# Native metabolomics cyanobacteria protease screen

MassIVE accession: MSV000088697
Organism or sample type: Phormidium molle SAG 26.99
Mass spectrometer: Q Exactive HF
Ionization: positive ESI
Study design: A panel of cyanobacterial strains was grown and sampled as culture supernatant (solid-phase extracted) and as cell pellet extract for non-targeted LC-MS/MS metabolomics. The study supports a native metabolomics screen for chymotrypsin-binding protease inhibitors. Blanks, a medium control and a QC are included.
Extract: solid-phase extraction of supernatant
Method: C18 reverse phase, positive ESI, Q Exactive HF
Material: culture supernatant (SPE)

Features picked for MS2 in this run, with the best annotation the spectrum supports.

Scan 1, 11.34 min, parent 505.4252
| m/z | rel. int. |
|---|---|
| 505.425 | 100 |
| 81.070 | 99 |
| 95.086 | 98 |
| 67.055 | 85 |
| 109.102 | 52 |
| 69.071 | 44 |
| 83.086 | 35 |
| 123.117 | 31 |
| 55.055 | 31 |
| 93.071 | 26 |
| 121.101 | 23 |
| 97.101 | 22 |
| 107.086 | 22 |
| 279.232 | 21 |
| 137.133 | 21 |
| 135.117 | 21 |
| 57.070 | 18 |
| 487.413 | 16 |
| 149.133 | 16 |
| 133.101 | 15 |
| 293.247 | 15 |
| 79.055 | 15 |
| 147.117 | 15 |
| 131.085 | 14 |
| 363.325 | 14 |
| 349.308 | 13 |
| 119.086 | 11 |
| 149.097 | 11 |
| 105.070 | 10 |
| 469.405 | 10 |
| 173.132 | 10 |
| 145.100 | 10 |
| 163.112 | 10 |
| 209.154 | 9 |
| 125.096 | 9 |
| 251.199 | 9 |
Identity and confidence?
Assigned ions: 109.102 C8H13+, 95.086 C7H11+, 81.070 C6H9+, 67.055 C5H7+. The ion is C32H57O4+.

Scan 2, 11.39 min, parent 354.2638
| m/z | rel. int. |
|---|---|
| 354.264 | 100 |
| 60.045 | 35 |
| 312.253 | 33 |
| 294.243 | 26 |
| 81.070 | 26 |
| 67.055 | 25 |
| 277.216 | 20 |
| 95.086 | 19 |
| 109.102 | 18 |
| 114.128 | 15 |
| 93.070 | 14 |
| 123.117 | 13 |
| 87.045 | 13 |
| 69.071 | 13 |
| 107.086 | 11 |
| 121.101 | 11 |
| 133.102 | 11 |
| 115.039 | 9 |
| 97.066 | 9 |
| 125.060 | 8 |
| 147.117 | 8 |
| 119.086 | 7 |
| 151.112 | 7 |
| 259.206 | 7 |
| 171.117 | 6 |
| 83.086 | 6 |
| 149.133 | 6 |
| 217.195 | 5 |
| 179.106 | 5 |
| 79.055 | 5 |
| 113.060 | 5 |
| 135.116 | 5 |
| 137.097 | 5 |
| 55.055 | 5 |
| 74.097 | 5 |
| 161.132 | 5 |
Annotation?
Main product ions: 294.243 C18H32NO2+, 81.070 C6H9+, 60.045 C2H6NO+. The ion is C20H36NO4+.

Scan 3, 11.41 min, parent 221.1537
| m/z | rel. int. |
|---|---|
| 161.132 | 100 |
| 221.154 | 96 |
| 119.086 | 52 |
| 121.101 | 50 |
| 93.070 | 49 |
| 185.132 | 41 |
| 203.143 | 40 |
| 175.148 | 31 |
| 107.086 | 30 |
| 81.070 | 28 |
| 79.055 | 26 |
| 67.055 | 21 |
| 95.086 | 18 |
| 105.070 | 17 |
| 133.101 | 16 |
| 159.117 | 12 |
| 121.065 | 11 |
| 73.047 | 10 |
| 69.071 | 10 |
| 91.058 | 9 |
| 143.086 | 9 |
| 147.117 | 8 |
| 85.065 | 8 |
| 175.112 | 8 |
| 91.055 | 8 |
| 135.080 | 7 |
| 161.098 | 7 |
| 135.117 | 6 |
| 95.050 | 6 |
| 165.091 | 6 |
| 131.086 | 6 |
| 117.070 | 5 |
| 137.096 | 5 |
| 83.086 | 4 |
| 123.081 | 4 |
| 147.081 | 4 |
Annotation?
Peaks explained: 203.143 C14H19O+, 185.132 C14H17+, 161.132 C12H17+, 121.101 C9H13+, 119.086 C9H11+, 93.070 C7H9+. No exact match. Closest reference: Walleminone, C=C1CC(O)C(O)C(C)C(=O)CC2C1CC2(C)C ([M+H-H2O]+ 235.1693), shifted by -14.0157 (-CH2). That gives C14H21O2+. The formula is firmer than the structure.

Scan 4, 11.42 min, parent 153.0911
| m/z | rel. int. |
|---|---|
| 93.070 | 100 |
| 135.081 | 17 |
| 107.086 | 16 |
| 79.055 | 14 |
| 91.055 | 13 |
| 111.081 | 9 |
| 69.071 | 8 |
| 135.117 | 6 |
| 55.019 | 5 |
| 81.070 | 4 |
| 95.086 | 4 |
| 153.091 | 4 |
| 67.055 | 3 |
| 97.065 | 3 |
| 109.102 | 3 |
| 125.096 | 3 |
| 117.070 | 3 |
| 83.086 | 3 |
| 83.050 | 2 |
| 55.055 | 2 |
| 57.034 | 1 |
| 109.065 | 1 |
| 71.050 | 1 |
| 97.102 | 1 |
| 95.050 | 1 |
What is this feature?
Fragments: 135.081 C9H11O+, 111.081 C7H11O+, 107.086 C8H11+, 93.070 C7H9+, 91.055 C7H7+, 79.055 C6H7+. The ion is C9H13O2+.

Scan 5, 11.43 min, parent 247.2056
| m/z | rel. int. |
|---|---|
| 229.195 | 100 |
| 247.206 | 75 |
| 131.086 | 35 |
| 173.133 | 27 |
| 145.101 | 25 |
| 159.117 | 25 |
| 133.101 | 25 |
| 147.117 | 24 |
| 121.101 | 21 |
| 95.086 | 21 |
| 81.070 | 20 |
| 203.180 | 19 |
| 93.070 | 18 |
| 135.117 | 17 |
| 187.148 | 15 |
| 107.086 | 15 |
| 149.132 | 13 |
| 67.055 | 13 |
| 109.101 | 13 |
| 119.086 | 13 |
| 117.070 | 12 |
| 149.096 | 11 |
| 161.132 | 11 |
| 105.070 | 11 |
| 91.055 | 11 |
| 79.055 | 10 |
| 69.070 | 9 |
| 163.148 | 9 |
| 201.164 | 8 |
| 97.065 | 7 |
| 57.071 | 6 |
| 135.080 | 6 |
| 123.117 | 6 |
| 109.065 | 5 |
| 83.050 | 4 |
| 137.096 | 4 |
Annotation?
The ion is C17H27O+.

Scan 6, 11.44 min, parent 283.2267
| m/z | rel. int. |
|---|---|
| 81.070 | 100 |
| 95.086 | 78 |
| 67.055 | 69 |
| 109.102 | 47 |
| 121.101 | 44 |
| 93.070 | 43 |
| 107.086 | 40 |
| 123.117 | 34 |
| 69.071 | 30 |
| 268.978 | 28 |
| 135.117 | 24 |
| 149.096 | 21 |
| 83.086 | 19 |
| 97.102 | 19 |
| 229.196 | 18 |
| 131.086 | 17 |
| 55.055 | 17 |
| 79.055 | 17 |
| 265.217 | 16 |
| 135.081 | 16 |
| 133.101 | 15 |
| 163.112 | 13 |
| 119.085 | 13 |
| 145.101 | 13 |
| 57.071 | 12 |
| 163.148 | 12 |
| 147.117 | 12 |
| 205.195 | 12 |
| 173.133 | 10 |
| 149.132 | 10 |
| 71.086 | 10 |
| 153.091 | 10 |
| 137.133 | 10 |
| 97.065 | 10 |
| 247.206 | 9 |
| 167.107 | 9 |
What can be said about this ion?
The ion is C17H31O3+.

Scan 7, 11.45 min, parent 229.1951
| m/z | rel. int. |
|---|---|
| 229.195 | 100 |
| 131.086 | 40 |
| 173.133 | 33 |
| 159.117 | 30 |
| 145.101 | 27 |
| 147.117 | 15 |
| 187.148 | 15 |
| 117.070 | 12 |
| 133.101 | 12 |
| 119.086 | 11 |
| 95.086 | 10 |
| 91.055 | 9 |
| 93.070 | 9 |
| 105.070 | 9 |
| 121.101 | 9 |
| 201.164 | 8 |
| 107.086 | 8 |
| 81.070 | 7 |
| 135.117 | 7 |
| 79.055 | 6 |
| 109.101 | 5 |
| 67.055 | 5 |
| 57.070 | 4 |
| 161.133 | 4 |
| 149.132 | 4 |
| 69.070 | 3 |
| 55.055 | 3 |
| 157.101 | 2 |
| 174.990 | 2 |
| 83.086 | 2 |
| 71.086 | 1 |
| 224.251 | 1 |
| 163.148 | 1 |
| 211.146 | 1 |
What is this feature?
The ion is C17H25+.

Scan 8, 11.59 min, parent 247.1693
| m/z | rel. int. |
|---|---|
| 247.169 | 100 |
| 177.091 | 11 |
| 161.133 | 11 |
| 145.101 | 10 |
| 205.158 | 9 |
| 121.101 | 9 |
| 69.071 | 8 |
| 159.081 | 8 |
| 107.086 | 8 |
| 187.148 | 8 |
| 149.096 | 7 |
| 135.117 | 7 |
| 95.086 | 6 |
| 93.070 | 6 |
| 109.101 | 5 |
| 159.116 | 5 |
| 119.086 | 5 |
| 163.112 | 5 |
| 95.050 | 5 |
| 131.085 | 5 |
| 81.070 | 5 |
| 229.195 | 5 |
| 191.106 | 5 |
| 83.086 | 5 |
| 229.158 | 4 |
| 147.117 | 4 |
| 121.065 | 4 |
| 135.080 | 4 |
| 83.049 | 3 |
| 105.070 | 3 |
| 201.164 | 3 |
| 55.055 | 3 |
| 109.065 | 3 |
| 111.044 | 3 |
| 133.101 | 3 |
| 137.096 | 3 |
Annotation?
The ion is C16H23O2+.

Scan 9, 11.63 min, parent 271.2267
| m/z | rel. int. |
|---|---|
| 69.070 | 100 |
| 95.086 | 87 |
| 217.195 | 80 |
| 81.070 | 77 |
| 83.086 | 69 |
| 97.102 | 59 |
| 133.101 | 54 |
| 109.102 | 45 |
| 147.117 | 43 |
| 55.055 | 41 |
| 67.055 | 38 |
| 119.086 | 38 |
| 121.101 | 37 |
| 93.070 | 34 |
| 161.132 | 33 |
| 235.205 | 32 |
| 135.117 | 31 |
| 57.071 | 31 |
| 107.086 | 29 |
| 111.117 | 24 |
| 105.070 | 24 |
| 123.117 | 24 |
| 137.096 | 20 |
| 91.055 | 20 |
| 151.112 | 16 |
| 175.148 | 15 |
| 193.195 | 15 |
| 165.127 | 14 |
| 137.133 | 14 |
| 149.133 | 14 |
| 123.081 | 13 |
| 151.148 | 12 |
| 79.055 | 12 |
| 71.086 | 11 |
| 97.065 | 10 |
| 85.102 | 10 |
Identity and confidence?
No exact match. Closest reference: Nephrosteranic acid, CCCCCCCCCCCC1OC(=O)C(C)C1C(=O)O ([M+H]+ 299.2217), shifted by -27.9949 (-CO). That gives C16H30O3 ([M+H]+). The formula is firmer than the structure.

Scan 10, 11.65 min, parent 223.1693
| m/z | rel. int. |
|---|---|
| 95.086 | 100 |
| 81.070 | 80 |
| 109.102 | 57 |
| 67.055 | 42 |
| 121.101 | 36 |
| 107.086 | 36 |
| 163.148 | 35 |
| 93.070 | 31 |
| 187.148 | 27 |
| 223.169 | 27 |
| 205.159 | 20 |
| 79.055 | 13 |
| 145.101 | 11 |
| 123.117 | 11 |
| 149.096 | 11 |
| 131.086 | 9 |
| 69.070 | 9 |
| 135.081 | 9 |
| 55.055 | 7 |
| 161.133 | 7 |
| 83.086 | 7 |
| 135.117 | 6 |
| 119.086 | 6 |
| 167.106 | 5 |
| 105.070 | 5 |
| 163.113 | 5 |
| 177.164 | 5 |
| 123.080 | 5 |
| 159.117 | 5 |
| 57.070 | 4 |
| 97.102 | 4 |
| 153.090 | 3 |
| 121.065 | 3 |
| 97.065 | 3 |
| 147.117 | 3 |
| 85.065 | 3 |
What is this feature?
Peaks explained: 95.086 C7H11+, 81.070 C6H9+. Level 3: related to FA 18:3, with -C4H8 (-56.0626 Da). That gives C14H22O2 ([M+H]+). Likely change: C4H8 fewer (shorter chain). The link is tentative.

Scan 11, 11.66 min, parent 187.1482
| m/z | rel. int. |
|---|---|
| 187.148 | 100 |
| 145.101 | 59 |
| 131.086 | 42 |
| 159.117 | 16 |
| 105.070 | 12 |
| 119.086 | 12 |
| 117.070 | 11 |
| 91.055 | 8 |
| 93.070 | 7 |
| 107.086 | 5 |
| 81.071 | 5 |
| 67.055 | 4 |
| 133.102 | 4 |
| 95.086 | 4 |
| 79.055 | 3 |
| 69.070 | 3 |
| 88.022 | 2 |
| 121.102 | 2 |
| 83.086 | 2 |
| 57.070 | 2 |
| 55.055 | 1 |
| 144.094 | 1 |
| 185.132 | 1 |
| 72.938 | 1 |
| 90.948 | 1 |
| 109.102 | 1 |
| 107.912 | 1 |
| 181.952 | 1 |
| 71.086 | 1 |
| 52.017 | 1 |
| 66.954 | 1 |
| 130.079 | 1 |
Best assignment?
Assigned ions: 159.117 C12H15+, 145.101 C11H13+, 131.086 C10H11+. The ion is C14H19+. Co-elutes with 10, which gives this ion as a fragment: possibly formed in the source.

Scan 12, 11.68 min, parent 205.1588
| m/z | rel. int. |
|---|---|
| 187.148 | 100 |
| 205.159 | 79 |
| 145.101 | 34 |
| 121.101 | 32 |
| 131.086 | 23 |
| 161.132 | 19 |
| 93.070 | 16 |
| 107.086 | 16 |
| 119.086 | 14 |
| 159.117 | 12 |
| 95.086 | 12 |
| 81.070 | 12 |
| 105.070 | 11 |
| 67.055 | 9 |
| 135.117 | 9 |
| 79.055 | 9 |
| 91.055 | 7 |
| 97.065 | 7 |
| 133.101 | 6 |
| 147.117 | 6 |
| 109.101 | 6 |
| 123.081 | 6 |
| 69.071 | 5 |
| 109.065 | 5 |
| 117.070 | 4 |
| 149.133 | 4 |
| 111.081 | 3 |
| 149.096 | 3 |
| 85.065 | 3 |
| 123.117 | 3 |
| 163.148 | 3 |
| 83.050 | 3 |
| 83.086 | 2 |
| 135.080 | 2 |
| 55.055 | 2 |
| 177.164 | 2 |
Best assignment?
The ion is C14H21O+. Possibly an in-source product of 10.

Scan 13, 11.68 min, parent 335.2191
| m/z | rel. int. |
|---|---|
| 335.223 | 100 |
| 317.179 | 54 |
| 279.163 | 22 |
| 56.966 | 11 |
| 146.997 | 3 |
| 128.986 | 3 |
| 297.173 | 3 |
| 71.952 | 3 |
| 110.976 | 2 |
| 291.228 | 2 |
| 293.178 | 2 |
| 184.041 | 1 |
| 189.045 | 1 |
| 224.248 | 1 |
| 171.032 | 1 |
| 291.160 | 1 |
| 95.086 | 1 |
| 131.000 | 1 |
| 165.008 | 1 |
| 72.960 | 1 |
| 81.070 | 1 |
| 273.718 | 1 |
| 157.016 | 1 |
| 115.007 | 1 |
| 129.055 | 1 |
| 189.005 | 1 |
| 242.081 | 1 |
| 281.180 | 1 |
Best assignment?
Unassigned.

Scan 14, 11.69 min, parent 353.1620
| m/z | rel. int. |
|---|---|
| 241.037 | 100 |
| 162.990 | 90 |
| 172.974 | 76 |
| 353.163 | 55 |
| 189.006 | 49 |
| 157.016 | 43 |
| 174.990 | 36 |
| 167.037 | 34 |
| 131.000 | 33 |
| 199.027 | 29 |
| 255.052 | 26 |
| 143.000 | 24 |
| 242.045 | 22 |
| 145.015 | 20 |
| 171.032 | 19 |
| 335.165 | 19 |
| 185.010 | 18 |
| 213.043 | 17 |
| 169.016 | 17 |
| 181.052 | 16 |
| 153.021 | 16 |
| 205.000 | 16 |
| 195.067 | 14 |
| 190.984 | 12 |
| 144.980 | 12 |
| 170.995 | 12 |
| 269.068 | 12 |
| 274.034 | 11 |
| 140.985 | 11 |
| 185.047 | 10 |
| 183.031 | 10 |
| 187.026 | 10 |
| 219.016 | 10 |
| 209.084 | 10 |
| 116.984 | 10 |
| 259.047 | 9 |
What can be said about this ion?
Not annotated.

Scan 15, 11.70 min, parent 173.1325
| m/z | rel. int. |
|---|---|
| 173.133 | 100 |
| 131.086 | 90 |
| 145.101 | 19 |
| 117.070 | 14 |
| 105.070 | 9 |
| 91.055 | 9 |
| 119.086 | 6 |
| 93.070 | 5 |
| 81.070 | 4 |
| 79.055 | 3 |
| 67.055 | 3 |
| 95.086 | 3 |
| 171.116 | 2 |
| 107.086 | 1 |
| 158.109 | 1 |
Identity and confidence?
The ion is C13H17+.

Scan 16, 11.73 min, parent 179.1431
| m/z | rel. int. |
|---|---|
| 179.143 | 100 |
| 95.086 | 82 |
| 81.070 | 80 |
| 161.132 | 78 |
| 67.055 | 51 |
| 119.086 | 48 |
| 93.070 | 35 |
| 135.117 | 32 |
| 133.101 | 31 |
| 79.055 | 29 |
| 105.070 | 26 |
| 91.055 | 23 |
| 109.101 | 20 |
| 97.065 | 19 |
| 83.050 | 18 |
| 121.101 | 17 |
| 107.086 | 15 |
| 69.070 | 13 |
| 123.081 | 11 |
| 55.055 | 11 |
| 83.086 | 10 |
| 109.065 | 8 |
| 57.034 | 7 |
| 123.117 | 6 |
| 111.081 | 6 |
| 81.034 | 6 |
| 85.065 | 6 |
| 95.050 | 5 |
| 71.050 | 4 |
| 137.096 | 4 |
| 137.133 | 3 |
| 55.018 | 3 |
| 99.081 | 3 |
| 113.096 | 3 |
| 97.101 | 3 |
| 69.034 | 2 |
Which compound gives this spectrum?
The ion is C12H19O+.

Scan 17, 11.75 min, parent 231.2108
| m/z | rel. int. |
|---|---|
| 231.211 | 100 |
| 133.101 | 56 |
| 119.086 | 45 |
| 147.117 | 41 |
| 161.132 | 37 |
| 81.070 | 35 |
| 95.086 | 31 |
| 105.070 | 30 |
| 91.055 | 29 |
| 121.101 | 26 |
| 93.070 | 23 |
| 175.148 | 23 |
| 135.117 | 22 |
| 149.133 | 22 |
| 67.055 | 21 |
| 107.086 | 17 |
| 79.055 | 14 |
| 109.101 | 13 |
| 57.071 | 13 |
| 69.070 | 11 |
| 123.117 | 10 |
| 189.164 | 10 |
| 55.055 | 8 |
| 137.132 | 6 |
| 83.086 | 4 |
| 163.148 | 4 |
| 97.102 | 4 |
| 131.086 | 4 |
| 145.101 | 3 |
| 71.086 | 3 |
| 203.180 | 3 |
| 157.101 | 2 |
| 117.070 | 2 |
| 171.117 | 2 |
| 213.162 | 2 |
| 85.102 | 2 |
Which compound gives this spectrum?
Assigned ions: 161.132 C12H17+, 147.117 C11H15+, 133.101 C10H13+, 119.086 C9H11+, 95.086 C7H11+, 81.070 C6H9+. The ion is C17H27+.

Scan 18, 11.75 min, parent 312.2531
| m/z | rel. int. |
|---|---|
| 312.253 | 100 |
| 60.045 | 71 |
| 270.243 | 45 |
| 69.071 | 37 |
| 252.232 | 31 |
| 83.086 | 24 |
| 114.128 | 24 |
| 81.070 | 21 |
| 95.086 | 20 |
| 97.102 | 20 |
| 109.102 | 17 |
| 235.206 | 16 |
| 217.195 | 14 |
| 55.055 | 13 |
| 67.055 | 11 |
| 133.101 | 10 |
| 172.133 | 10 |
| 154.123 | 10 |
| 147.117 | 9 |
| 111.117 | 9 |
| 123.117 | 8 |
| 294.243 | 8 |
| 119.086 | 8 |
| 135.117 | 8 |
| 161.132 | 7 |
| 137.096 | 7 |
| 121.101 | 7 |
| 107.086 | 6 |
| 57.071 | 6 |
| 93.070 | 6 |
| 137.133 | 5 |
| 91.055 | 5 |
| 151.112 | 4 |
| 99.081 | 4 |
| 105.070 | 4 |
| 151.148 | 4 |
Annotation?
Fragment formulas: 270.243 C16H32NO2+, 60.045 C2H6NO+. The ion is C18H34NO3+.
